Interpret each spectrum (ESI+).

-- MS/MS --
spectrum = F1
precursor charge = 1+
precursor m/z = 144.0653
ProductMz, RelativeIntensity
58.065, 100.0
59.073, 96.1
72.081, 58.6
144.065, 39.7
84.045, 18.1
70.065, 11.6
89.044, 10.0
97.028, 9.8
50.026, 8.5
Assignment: Composition C6H10NO3+; not identified further. Observed at 8.1 min. Energy setting: 50.

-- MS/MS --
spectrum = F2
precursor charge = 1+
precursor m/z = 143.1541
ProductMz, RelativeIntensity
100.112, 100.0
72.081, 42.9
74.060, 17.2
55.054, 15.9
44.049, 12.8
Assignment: Composition C8H19N2+; not identified further. Observed at 8.1 min. Energy setting: 50.

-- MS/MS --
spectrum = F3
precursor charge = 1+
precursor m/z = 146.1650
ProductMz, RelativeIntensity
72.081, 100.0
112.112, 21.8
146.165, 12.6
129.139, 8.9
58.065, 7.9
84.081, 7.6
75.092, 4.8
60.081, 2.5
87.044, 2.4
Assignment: Level 2: spermidine | C7H19N3 | [M+H]+ | NCCCCNCCCN Stereochemistry is not determined. Observed at 8.1 min. Energy setting: 50.

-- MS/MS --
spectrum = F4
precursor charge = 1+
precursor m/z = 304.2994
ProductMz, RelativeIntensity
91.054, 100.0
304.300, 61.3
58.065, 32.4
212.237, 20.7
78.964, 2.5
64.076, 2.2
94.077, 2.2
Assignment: Composition C21H38N+; not identified further. Likely class: Benzene and substituted derivatives. Observed at 8.1 min. Energy setting: 50.

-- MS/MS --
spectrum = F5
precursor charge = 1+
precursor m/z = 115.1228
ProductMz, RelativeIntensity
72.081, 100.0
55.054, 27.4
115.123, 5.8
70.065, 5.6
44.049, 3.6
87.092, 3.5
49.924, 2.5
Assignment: Likely formula C6H14N2 ([M+H]+, ion C6H15N2+). Observed at 8.1 min. Energy setting: 50.
Ranked candidates for C6H14N2 [M+H]+: 2,4,5-trimethylimidazolidine, CC1NC(C)C(C)N1, p=0.05; 2-methyl-1,3-diazepane, CC1NCCCCN1, p=0.04; N'-ethenylbutane-1,4-diamine, C=CNCCCCN, p=0.04; 2-(aziridin-1-yl)-2-methylpropan-1-amine, CC(C)(CN)N1CC1, p=0.03; something else, p=0.84

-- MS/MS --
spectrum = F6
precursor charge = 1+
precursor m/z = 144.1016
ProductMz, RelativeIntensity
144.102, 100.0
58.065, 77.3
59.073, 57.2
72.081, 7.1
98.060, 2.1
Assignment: Composition C7H14NO2+; not identified further. Observed at 8.0 min. Energy setting: 50.

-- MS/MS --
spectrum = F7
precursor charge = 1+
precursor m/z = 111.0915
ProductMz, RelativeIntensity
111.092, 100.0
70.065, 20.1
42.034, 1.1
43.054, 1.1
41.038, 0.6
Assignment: Composition C6H11N2+; not identified further. Observed at 8.1 min. Energy setting: 50.

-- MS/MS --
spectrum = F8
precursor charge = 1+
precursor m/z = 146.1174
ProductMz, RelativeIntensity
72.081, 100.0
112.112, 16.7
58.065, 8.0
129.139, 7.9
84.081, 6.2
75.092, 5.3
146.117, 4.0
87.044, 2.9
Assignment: Composition C7H16NO2+; not identified further. Likely class: Carboxylic acids and derivatives. Observed at 8.1 min. Energy setting: 50.

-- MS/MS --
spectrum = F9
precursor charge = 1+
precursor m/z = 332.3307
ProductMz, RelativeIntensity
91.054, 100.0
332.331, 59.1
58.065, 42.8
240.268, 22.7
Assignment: Benzyl-dimethyl-tetradecylammonium, CCCCCCCCCCCCCC[N+](C)(C)Cc1ccccc1 or a close isomer (C23H42N, [M]+). Likely class: Benzene and substituted derivatives. Observed at 8.1 min. Energy setting: 50.
Ranked candidates for C23H42N [M]+: Benzyl-dimethyl-tetradecylammonium, CCCCCCCCCCCCCC[N+](C)(C)Cc1ccccc1, p=0.96; something else, p=0.04

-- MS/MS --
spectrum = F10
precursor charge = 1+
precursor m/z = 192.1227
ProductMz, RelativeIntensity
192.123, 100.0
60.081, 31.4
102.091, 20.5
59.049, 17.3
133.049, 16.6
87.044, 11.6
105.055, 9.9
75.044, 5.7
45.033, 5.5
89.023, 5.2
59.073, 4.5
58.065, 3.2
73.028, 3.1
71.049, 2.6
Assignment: Likely formula C8H18NO4 ([M]+, ion C8H18NO4+). Observed at 8.0 min. Energy setting: 50.
Ranked candidates for C8H18NO4 [M]+: COC(C(=O)O)C(O)C[N+](C)(C)C (in silico), p=0.15; COC(=O)C(O)C(O)C[N+](C)(C)C (in silico), p=0.04; something else, p=0.81

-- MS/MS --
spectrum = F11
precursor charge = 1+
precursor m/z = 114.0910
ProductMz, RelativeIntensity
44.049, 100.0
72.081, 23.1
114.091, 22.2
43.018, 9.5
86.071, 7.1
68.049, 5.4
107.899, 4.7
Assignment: Composition C6H12NO+; not identified further. Observed at 8.0 min. Energy setting: 50.

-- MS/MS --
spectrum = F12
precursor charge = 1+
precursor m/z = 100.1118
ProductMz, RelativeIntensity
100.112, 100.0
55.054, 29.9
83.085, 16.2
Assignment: Composition C6H14N+; not identified further. Observed at 8.0 min. Energy setting: 50.

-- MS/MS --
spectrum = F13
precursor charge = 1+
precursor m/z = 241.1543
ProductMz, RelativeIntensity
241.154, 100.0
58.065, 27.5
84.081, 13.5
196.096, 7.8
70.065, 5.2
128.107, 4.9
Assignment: Composition C12H21N2O3+; not identified further. Observed at 8.1 min. Energy setting: 50.
Ranked candidates: N,N-dimethyl-prolyl-proline, C[N+]1(C)CCCC1C(=O)N1CCCC1C(=O)O as [M]+, p=0.30; CN(C)CCC=CC(=O)N1CCCC1C(=O)O as [M+H]+ (in silico), p=0.03; something else, p=0.67

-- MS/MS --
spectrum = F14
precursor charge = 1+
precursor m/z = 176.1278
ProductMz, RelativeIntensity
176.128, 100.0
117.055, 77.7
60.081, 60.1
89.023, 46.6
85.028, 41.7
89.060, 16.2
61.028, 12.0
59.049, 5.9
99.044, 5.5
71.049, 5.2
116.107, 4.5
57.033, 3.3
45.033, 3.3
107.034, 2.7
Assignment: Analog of Carnitine (C[N+](C)(C)CC(O)CC(=O)[O-]); mass difference +14.0157, +CH2. (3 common, 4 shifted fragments) Ion C8H18NO3+, neutral C8H17NO3. The formula is firmer than the structure. Observed at 8.1 min. Energy setting: 50.

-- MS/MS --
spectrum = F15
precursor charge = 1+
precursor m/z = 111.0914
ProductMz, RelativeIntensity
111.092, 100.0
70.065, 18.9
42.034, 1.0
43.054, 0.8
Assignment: Composition C6H11N2+; not identified further. Observed at 8.0 min. Energy setting: 50.

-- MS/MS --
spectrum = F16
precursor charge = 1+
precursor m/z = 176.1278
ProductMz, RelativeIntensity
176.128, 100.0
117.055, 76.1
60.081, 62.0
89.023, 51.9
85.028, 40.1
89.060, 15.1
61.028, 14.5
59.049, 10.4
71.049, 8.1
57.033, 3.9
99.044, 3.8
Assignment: Composition C8H18NO3+; not identified further. Observed at 8.1 min. Energy setting: 50.

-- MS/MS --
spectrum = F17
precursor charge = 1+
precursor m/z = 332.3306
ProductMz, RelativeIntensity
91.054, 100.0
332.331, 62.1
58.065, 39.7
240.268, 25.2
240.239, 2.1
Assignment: Composition C23H42N+; not identified further. Likely class: Benzene and substituted derivatives. Observed at 8.1 min. Energy setting: 50.

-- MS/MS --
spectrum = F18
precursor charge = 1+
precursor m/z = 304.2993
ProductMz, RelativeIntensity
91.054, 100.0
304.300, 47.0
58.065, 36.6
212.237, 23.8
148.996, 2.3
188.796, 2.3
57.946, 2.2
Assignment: Composition C21H38N+; not identified further. Likely class: Benzene and substituted derivatives. Observed at 8.0 min. Energy setting: 50.

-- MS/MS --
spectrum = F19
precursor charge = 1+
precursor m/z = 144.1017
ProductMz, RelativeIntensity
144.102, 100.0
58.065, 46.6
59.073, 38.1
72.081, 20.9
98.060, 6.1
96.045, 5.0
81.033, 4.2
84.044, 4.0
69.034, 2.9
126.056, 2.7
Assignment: Composition C7H14NO2+; not identified further. Observed at 8.1 min. Energy setting: 50.

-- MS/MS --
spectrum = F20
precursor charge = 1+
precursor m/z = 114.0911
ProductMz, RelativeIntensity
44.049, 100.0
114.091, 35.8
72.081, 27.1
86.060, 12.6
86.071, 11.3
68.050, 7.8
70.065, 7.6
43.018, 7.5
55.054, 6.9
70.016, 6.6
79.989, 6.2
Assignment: Composition C6H12NO+; not identified further. Observed at 8.1 min. Energy setting: 50.

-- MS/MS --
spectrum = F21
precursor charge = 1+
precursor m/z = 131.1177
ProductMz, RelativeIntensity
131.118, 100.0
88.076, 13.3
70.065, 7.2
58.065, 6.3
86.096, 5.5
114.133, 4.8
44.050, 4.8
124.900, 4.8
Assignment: Likely formula C6H14N2O ([M+H]+, ion C6H15N2O+). Observed at 8.1 min. Energy setting: 50.
Ranked candidates for C6H14N2O [M+H]+: 1,5-diazocan-3-ol, OC1CNCCCNC1, p=0.11; 1-Piperazineethanol, OCCN1CCNCC1, p=0.04; something else, p=0.85

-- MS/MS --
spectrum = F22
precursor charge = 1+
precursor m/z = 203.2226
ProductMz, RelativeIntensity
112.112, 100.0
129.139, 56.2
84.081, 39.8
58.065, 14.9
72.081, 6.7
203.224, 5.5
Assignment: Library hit: Spermine; C10H26N4; [M+H]+; NCCCNCCCCNCCCN. Observed at 8.1 min. Energy setting: 50.

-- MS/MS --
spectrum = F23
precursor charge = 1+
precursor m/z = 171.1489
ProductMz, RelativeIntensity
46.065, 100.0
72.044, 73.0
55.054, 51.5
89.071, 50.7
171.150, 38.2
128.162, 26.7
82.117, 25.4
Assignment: Likely formula C9H18N2O ([M+H]+, ion C9H19N2O+). Likely class: Organic carbonic acids and derivatives. Observed at 8.1 min. Energy setting: 50.
Ranked candidates for C9H18N2O [M+H]+: 3-Cyclohexyl-1,1-dimethylurea, CN(C)C(=O)NC1CCCCC1, p=0.30; something else, p=0.70

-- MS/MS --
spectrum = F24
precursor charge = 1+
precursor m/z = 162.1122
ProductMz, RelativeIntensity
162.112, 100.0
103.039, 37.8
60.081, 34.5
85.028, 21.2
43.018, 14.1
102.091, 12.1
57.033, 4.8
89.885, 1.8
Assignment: Composition C7H16NO3+; not identified further. Observed at 8.1 min. Energy setting: 50.

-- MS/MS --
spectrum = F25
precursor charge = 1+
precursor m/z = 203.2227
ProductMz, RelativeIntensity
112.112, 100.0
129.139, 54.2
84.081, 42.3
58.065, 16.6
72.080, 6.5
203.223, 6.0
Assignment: Spermine, C10H26N4, [M+H]+, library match (level 2). SMILES NCCCNCCCCNCCCN A positional isomer or stereoisomer could give the same spectrum. Observed at 8.1 min. Energy setting: 50.

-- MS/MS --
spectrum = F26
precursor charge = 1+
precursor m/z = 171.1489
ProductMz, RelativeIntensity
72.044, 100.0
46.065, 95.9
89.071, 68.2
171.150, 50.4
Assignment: 3-Cyclohexyl-1,1-dimethylurea, CN(C)C(=O)NC1CCCCC1; C9H18N2O, [M+H]+. No standard was run. Likely class: Organic carbonic acids and derivatives. Observed at 8.0 min. Energy setting: 50.
Ranked candidates for C9H18N2O [M+H]+: 3-Cyclohexyl-1,1-dimethylurea, CN(C)C(=O)NC1CCCCC1, p=0.90; something else, p=0.10

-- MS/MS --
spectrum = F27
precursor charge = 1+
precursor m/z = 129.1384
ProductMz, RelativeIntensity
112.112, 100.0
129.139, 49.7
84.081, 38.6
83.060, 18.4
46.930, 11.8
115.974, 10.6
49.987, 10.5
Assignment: Composition C7H17N2+; not identified further. Possibly formed in the source. Observed at 8.1 min. Energy setting: 50.

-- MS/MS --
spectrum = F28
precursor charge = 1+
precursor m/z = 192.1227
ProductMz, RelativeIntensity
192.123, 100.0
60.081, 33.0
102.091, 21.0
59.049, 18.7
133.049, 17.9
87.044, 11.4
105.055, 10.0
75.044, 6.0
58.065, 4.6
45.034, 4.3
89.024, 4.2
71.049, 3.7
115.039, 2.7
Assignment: Likely formula C8H18NO4 ([M]+, ion C8H18NO4+). Observed at 8.1 min. Energy setting: 50.
Ranked candidates for C8H18NO4 [M]+: COC(C(=O)O)C(O)C[N+](C)(C)C (in silico), p=0.15; COC(=O)C(O)C(O)C[N+](C)(C)C (in silico), p=0.04; something else, p=0.81

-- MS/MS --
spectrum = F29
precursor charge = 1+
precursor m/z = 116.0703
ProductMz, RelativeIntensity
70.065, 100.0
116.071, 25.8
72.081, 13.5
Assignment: Proline, O=C(O)C1CCCN1; C5H9NO2, [M+H]+. No standard was run. Observed at 8.0 min. Energy setting: 50.
Ranked candidates for C5H9NO2 [M+H]+: Proline, O=C(O)C1CCCN1, p=0.96; something else, p=0.04

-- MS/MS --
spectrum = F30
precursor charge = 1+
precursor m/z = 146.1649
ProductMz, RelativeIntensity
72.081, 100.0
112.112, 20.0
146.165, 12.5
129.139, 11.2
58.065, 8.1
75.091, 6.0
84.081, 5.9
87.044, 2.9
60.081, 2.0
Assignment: Level 2: spermidine | C7H19N3 | [M+H]+ | C(N)CCCNCCCN. Observed at 8.0 min. Energy setting: 50.

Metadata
Organism: Homo sapiens (uninfected)
Mass spectrometer: Thermo Orbitrap Exploris 240
Sample metadata: dose: 41 µM; material: red blood cells; health: uninfected; time: 12 h; chromatography: HILIC; Atlantis Premier BEH Z-HILIC (100 x 2.1mm, 1.7um)
Study: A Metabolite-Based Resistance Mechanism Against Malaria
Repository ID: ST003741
